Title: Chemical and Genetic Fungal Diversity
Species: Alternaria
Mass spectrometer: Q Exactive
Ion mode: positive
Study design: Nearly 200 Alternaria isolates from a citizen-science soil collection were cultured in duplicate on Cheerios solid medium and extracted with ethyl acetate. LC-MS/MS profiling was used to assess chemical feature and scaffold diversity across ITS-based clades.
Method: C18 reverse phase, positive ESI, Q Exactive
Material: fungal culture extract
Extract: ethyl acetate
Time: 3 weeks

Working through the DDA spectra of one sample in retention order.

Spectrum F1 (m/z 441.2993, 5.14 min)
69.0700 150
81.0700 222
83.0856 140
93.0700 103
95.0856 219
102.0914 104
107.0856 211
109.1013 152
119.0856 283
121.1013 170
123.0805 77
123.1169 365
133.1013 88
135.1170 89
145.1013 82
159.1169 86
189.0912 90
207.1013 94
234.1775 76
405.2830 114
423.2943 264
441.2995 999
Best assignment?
Ion formula C28H41O4+; adduct and structure open. Confidence 0.99.
Peak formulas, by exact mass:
- 69.0700 = C5H9+
- 81.0700 = C6H9+
- 83.0856 = C6H11+
- 93.0700 = C7H9+
- 95.0856 = C7H11+
- 107.0856 = C8H11+
- 109.1013 = C8H13+
- 119.0856 = C9H11+
- 123.0805 = C8H11O+
- 123.1169 = C9H15+
- 133.1013 = C10H13+
- 135.1170 = C10H15+
- 145.1013 = C11H13+
- 159.1169 = C12H15+
- 189.0912 = C12H13O2+
- 207.1013 = C12H15O3+
- 441.2995 = C28H41O4+ (precursor)

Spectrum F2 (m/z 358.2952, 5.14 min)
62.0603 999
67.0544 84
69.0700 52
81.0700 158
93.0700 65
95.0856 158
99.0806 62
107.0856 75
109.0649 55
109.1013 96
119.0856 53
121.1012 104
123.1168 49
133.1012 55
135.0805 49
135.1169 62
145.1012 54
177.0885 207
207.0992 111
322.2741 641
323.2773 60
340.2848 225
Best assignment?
Ion formula C20H40NO4+; adduct and structure open. Likely class: Organonitrogen compounds. Confidence 0.99.
Peak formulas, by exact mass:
- 62.0603 = C2H8NO+
- 67.0544 = C5H7+
- 69.0700 = C5H9+
- 81.0700 = C6H9+
- 93.0700 = C7H9+
- 95.0856 = C7H11+
- 99.0806 = C6H11O+
- 107.0856 = C8H11+
- 109.0649 = C7H9O+
- 109.1013 = C8H13+
- 119.0856 = C9H11+
- 123.1168 = C9H15+
- 133.1012 = C10H13+
- 135.0805 = C9H11O+
- 135.1169 = C10H15+
- 145.1012 = C11H13+
- 322.2741 = C20H36NO2+
- 340.2848 = C20H38NO3+

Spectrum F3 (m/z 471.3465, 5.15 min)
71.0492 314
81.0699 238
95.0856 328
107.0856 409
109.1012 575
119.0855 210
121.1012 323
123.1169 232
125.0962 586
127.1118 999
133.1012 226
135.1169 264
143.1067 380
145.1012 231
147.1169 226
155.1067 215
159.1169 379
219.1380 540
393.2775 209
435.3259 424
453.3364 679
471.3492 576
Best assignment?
Ion formula C30H47O4+; adduct and structure open. Confidence 1.00.
Peak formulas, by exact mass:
- 71.0492 = C4H7O+
- 81.0699 = C6H9+
- 95.0856 = C7H11+
- 107.0856 = C8H11+
- 109.1012 = C8H13+
- 119.0855 = C9H11+
- 123.1169 = C9H15+
- 125.0962 = C8H13O+
- 127.1118 = C8H15O+
- 133.1012 = C10H13+
- 135.1169 = C10H15+
- 143.1067 = C8H15O2+
- 145.1012 = C11H13+
- 147.1169 = C11H15+
- 155.1067 = C9H15O2+
- 159.1169 = C12H15+
- 219.1380 = C14H19O2+
- 435.3259 = C30H43O2+
- 453.3364 = C30H45O3+
- 471.3492 = C30H47O4+ (precursor)

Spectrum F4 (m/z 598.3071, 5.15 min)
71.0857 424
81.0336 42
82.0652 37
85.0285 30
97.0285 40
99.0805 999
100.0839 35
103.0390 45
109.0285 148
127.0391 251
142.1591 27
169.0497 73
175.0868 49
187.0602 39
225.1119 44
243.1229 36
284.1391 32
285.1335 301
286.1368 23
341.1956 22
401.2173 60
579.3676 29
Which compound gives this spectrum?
C26H48NO14+; most likely C26H44O14 as [M+NH4]+. No structure assigned. Likely class: Saccharolipids. Confidence 0.98.
Peak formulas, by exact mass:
- 71.0857 = C5H11+
- 81.0336 = C5H5O+
- 97.0285 = C5H5O2+
- 99.0805 = C6H11O+
- 103.0390 = C4H7O3+
- 109.0285 = C6H5O2+
- 127.0391 = C6H7O3+
- 169.0497 = C8H9O4+
- 225.1119 = C12H17O4+
- 285.1335 = C14H21O6+
- 401.2173 = C20H33O8+

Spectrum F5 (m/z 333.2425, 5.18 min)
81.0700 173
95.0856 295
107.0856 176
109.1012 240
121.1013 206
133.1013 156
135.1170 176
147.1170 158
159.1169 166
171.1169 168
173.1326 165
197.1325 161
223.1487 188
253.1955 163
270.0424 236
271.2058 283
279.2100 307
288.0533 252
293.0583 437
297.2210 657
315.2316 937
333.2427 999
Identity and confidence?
Ion formula C21H33O3+; adduct and structure open. Confidence 1.00.
Candidates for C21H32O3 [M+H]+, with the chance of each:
- CC(O)C1CCC2C3=CC=C4CC(O)CC(O)C4(C)C3CCC21C (0.16)
- CC(O)C1CCC2C3=CC=C4CC(O)CCC4(C)C3C(O)CC21C (0.13)
- CC(O)C1=CCC2C3CC=C4C(O)C(O)CCC4(C)C3CCC12C (0.06)
- CC(=O)C1CCC2C3CC(O)C4CC(O)CCC4(C)C3=CCC12C (0.04)
- none of these (0.61)
Peak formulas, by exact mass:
- 81.0700 = C6H9+
- 95.0856 = C7H11+
- 107.0856 = C8H11+
- 109.1012 = C8H13+
- 133.1013 = C10H13+
- 135.1170 = C10H15+
- 147.1170 = C11H15+
- 159.1169 = C12H15+
- 171.1169 = C13H15+
- 173.1326 = C13H17+
- 253.1955 = C19H25+
- 271.2058 = C19H27O+
- 279.2100 = C21H27+
- 297.2210 = C21H29O+
- 315.2316 = C21H31O2+
- 333.2427 = C21H33O3+ (precursor)

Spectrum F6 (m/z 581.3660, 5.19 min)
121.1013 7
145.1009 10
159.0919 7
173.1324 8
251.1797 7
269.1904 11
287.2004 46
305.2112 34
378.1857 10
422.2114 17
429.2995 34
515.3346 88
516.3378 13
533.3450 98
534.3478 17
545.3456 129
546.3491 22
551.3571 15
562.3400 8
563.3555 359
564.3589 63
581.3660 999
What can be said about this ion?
C30H54NaO9+; most likely C30H54O9 as [M+Na]+. No structure assigned. Confidence 0.96.
Peak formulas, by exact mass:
- 287.2004 = C19H27O2+
- 305.2112 = C19H29O3+
- 429.2995 = C27H41O4+
- 533.3450 = C29H50NaO7+
- 551.3571 = C29H52NaO8+
- 563.3555 = C30H52NaO8+
- 581.3660 = C30H54NaO9+ (precursor)

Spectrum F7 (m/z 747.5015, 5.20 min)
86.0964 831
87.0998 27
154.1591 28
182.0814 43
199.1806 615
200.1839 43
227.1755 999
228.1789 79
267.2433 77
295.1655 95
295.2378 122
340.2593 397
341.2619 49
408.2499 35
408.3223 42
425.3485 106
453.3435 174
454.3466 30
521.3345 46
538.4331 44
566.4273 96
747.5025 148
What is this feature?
C39H67N6O8+; most likely C39H66N6O8 as [M+H]+. No structure assigned. Likely class: Polypeptides. Confidence 0.99.
Peak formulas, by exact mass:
- 86.0964 = C5H12N+
- 182.0814 = C9H12NO3+
- 199.1806 = C11H23N2O+
- 227.1755 = C12H23N2O2+
- 267.2433 = C16H31N2O+
- 295.1655 = C15H23N2O4+
- 295.2378 = C17H31N2O2+
- 340.2593 = C18H34N3O3+
- 408.3223 = C23H42N3O3+
- 425.3485 = C23H45N4O3+
- 521.3345 = C27H45N4O6+
- 566.4273 = C30H56N5O5+
- 747.5025 = C39H67N6O8+ (precursor)

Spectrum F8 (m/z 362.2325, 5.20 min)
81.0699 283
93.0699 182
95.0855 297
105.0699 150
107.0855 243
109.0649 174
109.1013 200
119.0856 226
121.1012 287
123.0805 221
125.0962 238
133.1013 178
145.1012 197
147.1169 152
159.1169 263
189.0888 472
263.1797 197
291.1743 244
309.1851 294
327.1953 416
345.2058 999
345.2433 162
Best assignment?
C21H32NO4+; most likely C21H28O4 as [M+NH4]+. No structure assigned. Confidence 0.96.
Candidates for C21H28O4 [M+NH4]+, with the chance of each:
- CC12CC(=O)C3C(CCC4CC(O)CCC43C)C1CC1OC(=O)C=C12 (0.07)
- Formebolone, CC12C=C(C=O)C(=O)C=C1CCC1C2C(O)CC2(C)C1CCC2(C)O (0.03)
- none of these (0.90)
Peak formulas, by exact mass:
- 81.0699 = C6H9+
- 93.0699 = C7H9+
- 95.0855 = C7H11+
- 105.0699 = C8H9+
- 107.0855 = C8H11+
- 109.0649 = C7H9O+
- 109.1013 = C8H13+
- 119.0856 = C9H11+
- 123.0805 = C8H11O+
- 125.0962 = C8H13O+
- 133.1013 = C10H13+
- 145.1012 = C11H13+
- 147.1169 = C11H15+
- 159.1169 = C12H15+
- 263.1797 = C20H23+
- 291.1743 = C21H23O+
- 309.1851 = C21H25O2+
- 327.1953 = C21H27O3+
- 345.2058 = C21H29O4+

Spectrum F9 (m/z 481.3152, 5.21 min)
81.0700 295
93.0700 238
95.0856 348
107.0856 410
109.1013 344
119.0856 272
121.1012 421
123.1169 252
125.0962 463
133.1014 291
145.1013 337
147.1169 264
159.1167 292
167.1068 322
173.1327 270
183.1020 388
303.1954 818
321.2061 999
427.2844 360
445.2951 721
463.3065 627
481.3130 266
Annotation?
Ion formula C27H45O7+; adduct and structure open. Confidence 1.00.
Peak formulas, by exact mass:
- 81.0700 = C6H9+
- 93.0700 = C7H9+
- 95.0856 = C7H11+
- 107.0856 = C8H11+
- 109.1013 = C8H13+
- 119.0856 = C9H11+
- 123.1169 = C9H15+
- 125.0962 = C8H13O+
- 133.1014 = C10H13+
- 145.1013 = C11H13+
- 147.1169 = C11H15+
- 159.1167 = C12H15+
- 167.1068 = C10H15O2+
- 173.1327 = C13H17+
- 183.1020 = C10H15O3+
- 303.1954 = C19H27O3+
- 321.2061 = C19H29O4+
- 427.2844 = C27H39O4+
- 445.2951 = C27H41O5+
- 463.3065 = C27H43O6+
- 481.3130 = C27H45O7+ (precursor)

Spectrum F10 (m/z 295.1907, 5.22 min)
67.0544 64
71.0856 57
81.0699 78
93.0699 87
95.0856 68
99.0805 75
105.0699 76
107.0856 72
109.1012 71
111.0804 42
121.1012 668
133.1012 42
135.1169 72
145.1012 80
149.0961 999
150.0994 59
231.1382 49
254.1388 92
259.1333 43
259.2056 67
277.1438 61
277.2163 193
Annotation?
Ion formula C17H27O4+; adduct and structure open. Confidence 0.97.
Peak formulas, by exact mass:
- 67.0544 = C5H7+
- 71.0856 = C5H11+
- 81.0699 = C6H9+
- 93.0699 = C7H9+
- 95.0856 = C7H11+
- 99.0805 = C6H11O+
- 105.0699 = C8H9+
- 107.0856 = C8H11+
- 109.1012 = C8H13+
- 111.0804 = C7H11O+
- 133.1012 = C10H13+
- 135.1169 = C10H15+
- 145.1012 = C11H13+
- 149.0961 = C10H13O+
- 231.1382 = C15H19O2+

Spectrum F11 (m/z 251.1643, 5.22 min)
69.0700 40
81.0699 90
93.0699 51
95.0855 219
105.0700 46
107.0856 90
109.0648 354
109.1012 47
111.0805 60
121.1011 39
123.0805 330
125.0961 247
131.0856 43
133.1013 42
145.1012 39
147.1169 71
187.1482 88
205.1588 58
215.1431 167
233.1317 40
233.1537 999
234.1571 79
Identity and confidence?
C15H23O3+; most likely C15H22O3 as [M+H]+. No structure assigned. Confidence 0.76.
Peak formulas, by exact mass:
- 69.0700 = C5H9+
- 81.0699 = C6H9+
- 93.0699 = C7H9+
- 95.0855 = C7H11+
- 105.0700 = C8H9+
- 107.0856 = C8H11+
- 109.0648 = C7H9O+
- 109.1012 = C8H13+
- 111.0805 = C7H11O+
- 123.0805 = C8H11O+
- 125.0961 = C8H13O+
- 131.0856 = C10H11+
- 133.1013 = C10H13+
- 147.1169 = C11H15+
- 187.1482 = C14H19+
- 205.1588 = C14H21O+
- 215.1431 = C15H19O+
- 233.1537 = C15H21O2+

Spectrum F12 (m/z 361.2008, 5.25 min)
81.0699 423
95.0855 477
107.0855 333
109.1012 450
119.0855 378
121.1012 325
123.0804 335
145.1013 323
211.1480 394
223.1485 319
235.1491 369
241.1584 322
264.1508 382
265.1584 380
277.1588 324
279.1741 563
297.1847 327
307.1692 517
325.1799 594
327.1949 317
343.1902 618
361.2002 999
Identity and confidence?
Ion formula C21H29O5+; adduct and structure open. Confidence 1.00.
Candidates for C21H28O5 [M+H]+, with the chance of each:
- Roxibolone, CC12C=C(C(=O)O)C(=O)C=C1CCC1C2C(O)CC2(C)C1CCC2(C)O (0.40)
- none of these (0.60)
Peak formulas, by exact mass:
- 81.0699 = C6H9+
- 95.0855 = C7H11+
- 107.0855 = C8H11+
- 109.1012 = C8H13+
- 119.0855 = C9H11+
- 123.0804 = C8H11O+
- 145.1013 = C11H13+
- 211.1480 = C16H19+
- 223.1485 = C17H19+
- 235.1491 = C18H19+
- 241.1584 = C17H21O+
- 264.1508 = C19H20O+•
- 265.1584 = C19H21O+
- 277.1588 = C20H21O+
- 279.1741 = C20H23O+
- 297.1847 = C20H25O2+
- 307.1692 = C21H23O2+
- 325.1799 = C21H25O3+
- 343.1902 = C21H27O4+
- 361.2002 = C21H29O5+ (precursor)

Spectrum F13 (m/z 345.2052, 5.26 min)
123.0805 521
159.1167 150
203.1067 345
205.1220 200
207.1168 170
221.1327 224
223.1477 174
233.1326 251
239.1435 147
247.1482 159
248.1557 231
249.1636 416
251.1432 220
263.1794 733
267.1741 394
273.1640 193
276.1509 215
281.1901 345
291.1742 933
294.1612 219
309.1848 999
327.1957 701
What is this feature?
Not annotated.

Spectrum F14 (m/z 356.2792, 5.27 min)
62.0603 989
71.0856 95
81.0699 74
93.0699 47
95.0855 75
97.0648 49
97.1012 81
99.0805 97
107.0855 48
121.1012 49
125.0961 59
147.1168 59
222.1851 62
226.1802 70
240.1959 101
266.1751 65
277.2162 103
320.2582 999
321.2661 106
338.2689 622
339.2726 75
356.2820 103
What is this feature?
C20H38NO4+; most likely C20H37NO4 as [M+H]+. No structure assigned. Likely class: Organonitrogen compounds. Confidence 0.87.
Peak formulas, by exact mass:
- 62.0603 = C2H8NO+
- 71.0856 = C5H11+
- 81.0699 = C6H9+
- 93.0699 = C7H9+
- 95.0855 = C7H11+
- 97.0648 = C6H9O+
- 97.1012 = C7H13+
- 99.0805 = C6H11O+
- 107.0855 = C8H11+
- 125.0961 = C8H13O+
- 147.1168 = C11H15+
- 222.1851 = C14H24NO+
- 226.1802 = C13H24NO2+
- 240.1959 = C14H26NO2+
- 277.2162 = C18H29O2+
- 320.2582 = C20H34NO2+
- 321.2661 = C20H35NO2+•
- 338.2689 = C20H36NO3+
- 356.2820 = C20H38NO4+ (precursor)

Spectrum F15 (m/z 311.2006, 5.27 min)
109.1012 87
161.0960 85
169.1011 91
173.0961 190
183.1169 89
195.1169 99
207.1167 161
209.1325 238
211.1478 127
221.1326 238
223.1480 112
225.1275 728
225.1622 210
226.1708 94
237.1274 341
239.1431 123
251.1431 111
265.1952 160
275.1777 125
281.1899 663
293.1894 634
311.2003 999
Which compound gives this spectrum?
Ion formula C21H27O2+; adduct and structure open. Confidence 0.97.
Peak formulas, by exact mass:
- 109.1012 = C8H13+
- 161.0960 = C11H13O+
- 169.1011 = C13H13+
- 173.0961 = C12H13O+
- 183.1169 = C14H15+
- 195.1169 = C15H15+
- 207.1167 = C16H15+
- 209.1325 = C16H17+
- 211.1478 = C16H19+
- 221.1326 = C17H17+
- 223.1480 = C17H19+
- 225.1275 = C16H17O+
- 226.1708 = C17H22+•
- 237.1274 = C17H17O+
- 239.1431 = C17H19O+
- 251.1431 = C18H19O+
- 265.1952 = C20H25+
- 281.1899 = C20H25O+
- 293.1894 = C21H25O+
- 311.2003 = C21H27O2+ (precursor)

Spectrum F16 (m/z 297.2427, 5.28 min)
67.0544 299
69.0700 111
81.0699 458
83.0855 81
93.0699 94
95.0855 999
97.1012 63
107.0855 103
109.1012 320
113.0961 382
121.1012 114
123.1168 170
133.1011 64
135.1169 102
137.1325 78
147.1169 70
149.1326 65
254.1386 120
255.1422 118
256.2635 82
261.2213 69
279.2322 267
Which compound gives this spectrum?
Ion formula C18H33O3+; adduct and structure open. Confidence 1.00.
Peak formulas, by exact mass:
- 67.0544 = C5H7+
- 69.0700 = C5H9+
- 81.0699 = C6H9+
- 83.0855 = C6H11+
- 93.0699 = C7H9+
- 95.0855 = C7H11+
- 97.1012 = C7H13+
- 107.0855 = C8H11+
- 109.1012 = C8H13+
- 113.0961 = C7H13O+
- 123.1168 = C9H15+
- 133.1011 = C10H13+
- 135.1169 = C10H15+
- 137.1325 = C10H17+
- 147.1169 = C11H15+
- 149.1326 = C11H17+
- 261.2213 = C18H29O+
- 279.2322 = C18H31O2+

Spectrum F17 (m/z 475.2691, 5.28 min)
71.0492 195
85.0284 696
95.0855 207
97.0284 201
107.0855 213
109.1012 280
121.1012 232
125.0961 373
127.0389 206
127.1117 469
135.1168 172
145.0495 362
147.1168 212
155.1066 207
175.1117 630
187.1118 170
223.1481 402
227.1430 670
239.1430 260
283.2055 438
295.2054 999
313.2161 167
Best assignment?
Ion formula C27H39O7+; adduct and structure open. Confidence 0.94.
Peak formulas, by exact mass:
- 71.0492 = C4H7O+
- 85.0284 = C4H5O2+
- 95.0855 = C7H11+
- 97.0284 = C5H5O2+
- 107.0855 = C8H11+
- 109.1012 = C8H13+
- 125.0961 = C8H13O+
- 127.0389 = C6H7O3+
- 127.1117 = C8H15O+
- 135.1168 = C10H15+
- 145.0495 = C6H9O4+
- 147.1168 = C11H15+
- 155.1066 = C9H15O2+
- 175.1117 = C12H15O+
- 187.1118 = C13H15O+
- 223.1481 = C17H19+
- 227.1430 = C16H19O+
- 239.1430 = C17H19O+
- 283.2055 = C20H27O+
- 295.2054 = C21H27O+
- 313.2161 = C21H29O2+

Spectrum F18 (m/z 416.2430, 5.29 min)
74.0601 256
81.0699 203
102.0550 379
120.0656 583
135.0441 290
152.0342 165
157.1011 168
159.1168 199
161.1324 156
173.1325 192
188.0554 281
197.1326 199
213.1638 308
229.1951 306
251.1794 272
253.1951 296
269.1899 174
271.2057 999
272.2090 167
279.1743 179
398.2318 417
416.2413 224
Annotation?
Ion formula C24H34NO5+; adduct and structure open. Confidence 0.99.
Peak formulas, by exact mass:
- 74.0601 = C3H8NO+
- 81.0699 = C6H9+
- 102.0550 = C4H8NO2+
- 120.0656 = C4H10NO3+
- 135.0441 = C8H7O2+
- 152.0342 = C7H6NO3+
- 157.1011 = C12H13+
- 159.1168 = C12H15+
- 161.1324 = C12H17+
- 173.1325 = C13H17+
- 188.0554 = C7H10NO5+
- 197.1326 = C15H17+
- 213.1638 = C16H21+
- 229.1951 = C17H25+
- 251.1794 = C19H23+
- 253.1951 = C19H25+
- 269.1899 = C19H25O+
- 271.2057 = C19H27O+
- 279.1743 = C20H23O+
- 398.2318 = C24H32NO4+
- 416.2413 = C24H34NO5+ (precursor)

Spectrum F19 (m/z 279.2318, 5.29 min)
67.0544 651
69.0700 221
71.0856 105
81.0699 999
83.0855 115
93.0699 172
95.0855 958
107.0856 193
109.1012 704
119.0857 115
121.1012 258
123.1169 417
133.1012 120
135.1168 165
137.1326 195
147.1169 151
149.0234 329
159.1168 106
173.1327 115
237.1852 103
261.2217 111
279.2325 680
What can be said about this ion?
Ion formula C18H31O2+; adduct and structure open. Likely class: Fatty Acyls. Confidence 1.00.
Peak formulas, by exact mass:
- 67.0544 = C5H7+
- 69.0700 = C5H9+
- 71.0856 = C5H11+
- 81.0699 = C6H9+
- 83.0855 = C6H11+
- 93.0699 = C7H9+
- 95.0855 = C7H11+
- 107.0856 = C8H11+
- 109.1012 = C8H13+
- 119.0857 = C9H11+
- 123.1169 = C9H15+
- 133.1012 = C10H13+
- 135.1168 = C10H15+
- 137.1326 = C10H17+
- 147.1169 = C11H15+
- 237.1852 = C15H25O2+
- 261.2217 = C18H29O+
- 279.2325 = C18H31O2+ (precursor)

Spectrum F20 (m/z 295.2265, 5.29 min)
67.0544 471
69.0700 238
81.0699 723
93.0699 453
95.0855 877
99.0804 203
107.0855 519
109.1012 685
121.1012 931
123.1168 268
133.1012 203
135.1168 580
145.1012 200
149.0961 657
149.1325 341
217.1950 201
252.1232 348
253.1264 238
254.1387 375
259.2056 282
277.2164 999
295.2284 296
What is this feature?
Ion formula C18H31O3+; adduct and structure open. Confidence 1.00.
Peak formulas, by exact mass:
- 67.0544 = C5H7+
- 69.0700 = C5H9+
- 81.0699 = C6H9+
- 93.0699 = C7H9+
- 95.0855 = C7H11+
- 99.0804 = C6H11O+
- 107.0855 = C8H11+
- 109.1012 = C8H13+
- 123.1168 = C9H15+
- 133.1012 = C10H13+
- 135.1168 = C10H15+
- 145.1012 = C11H13+
- 149.0961 = C10H13O+
- 149.1325 = C11H17+
- 217.1950 = C16H25+
- 259.2056 = C18H27O+
- 277.2164 = C18H29O2+
- 295.2284 = C18H31O3+ (precursor)

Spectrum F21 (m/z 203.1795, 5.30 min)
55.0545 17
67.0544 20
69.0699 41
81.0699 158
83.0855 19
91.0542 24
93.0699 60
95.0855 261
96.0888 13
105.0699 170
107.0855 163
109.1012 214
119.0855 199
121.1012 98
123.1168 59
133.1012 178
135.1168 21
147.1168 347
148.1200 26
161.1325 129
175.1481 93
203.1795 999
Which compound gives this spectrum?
Ion formula C15H23+; adduct and structure open. Confidence 1.00.
Peak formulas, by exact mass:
- 55.0545 = C4H7+
- 67.0544 = C5H7+
- 69.0699 = C5H9+
- 81.0699 = C6H9+
- 83.0855 = C6H11+
- 91.0542 = C7H7+
- 93.0699 = C7H9+
- 95.0855 = C7H11+
- 105.0699 = C8H9+
- 107.0855 = C8H11+
- 109.1012 = C8H13+
- 119.0855 = C9H11+
- 123.1168 = C9H15+
- 133.1012 = C10H13+
- 135.1168 = C10H15+
- 147.1168 = C11H15+
- 161.1325 = C12H17+
- 175.1481 = C13H19+
- 203.1795 = C15H23+ (precursor)

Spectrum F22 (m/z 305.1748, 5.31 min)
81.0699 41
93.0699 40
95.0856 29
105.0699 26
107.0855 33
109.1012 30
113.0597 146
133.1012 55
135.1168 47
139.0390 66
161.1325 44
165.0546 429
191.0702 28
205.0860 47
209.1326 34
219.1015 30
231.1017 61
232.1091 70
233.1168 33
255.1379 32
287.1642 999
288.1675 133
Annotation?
Ion formula C18H25O4+; adduct and structure open. Confidence 1.00.
Peak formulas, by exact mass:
- 81.0699 = C6H9+
- 93.0699 = C7H9+
- 113.0597 = C6H9O2+
- 133.1012 = C10H13+
- 135.1168 = C10H15+
- 139.0390 = C7H7O3+
- 161.1325 = C12H17+
- 165.0546 = C9H9O3+
- 205.0860 = C12H13O3+
- 231.1017 = C14H15O3+
- 287.1642 = C18H23O3+

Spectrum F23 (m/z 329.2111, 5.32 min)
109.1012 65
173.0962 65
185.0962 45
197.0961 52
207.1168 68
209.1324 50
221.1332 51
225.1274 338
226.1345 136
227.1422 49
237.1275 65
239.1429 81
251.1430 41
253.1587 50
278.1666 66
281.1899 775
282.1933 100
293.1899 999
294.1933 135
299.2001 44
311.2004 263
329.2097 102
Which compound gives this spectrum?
Ion formula C21H29O3+; adduct and structure open. Confidence 0.99.
Peak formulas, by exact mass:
- 109.1012 = C8H13+
- 173.0962 = C12H13O+
- 185.0962 = C13H13O+
- 197.0961 = C14H13O+
- 209.1324 = C16H17+
- 225.1274 = C16H17O+
- 226.1345 = C16H18O+•
- 227.1422 = C16H19O+
- 239.1429 = C17H19O+
- 251.1430 = C18H19O+
- 253.1587 = C18H21O+
- 281.1899 = C20H25O+
- 293.1899 = C21H25O+
- 299.2001 = C20H27O2+
- 311.2004 = C21H27O2+
- 329.2097 = C21H29O3+ (precursor)

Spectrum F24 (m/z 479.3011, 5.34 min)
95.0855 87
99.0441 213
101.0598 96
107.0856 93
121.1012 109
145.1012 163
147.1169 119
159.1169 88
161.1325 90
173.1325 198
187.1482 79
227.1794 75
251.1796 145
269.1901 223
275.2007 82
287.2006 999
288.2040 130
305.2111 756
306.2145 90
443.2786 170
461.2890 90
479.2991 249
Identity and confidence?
Ion formula C27H43O7+; adduct and structure open. Likely class: Steroids and steroid derivatives. Confidence 1.00.
Peak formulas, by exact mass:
- 95.0855 = C7H11+
- 99.0441 = C5H7O2+
- 101.0598 = C5H9O2+
- 107.0856 = C8H11+
- 145.1012 = C11H13+
- 147.1169 = C11H15+
- 159.1169 = C12H15+
- 161.1325 = C12H17+
- 173.1325 = C13H17+
- 187.1482 = C14H19+
- 227.1794 = C17H23+
- 251.1796 = C19H23+
- 269.1901 = C19H25O+
- 275.2007 = C18H27O2+
- 287.2006 = C19H27O2+
- 305.2111 = C19H29O3+
- 443.2786 = C27H39O5+
- 461.2890 = C27H41O6+
- 479.2991 = C27H43O7+ (precursor)

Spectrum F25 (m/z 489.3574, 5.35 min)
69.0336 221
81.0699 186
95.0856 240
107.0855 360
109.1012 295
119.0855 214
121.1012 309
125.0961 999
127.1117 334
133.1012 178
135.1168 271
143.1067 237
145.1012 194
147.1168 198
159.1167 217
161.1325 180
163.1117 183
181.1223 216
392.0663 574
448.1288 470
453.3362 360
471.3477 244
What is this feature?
Ion formula C30H49O5+; adduct and structure open. Confidence 0.99.
Peak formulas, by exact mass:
- 69.0336 = C4H5O+
- 81.0699 = C6H9+
- 95.0856 = C7H11+
- 107.0855 = C8H11+
- 109.1012 = C8H13+
- 119.0855 = C9H11+
- 125.0961 = C8H13O+
- 127.1117 = C8H15O+
- 133.1012 = C10H13+
- 135.1168 = C10H15+
- 143.1067 = C8H15O2+
- 145.1012 = C11H13+
- 147.1168 = C11H15+
- 159.1167 = C12H15+
- 161.1325 = C12H17+
- 163.1117 = C11H15O+
- 181.1223 = C11H17O2+
- 453.3362 = C30H45O3+
- 471.3477 = C30H47O4+
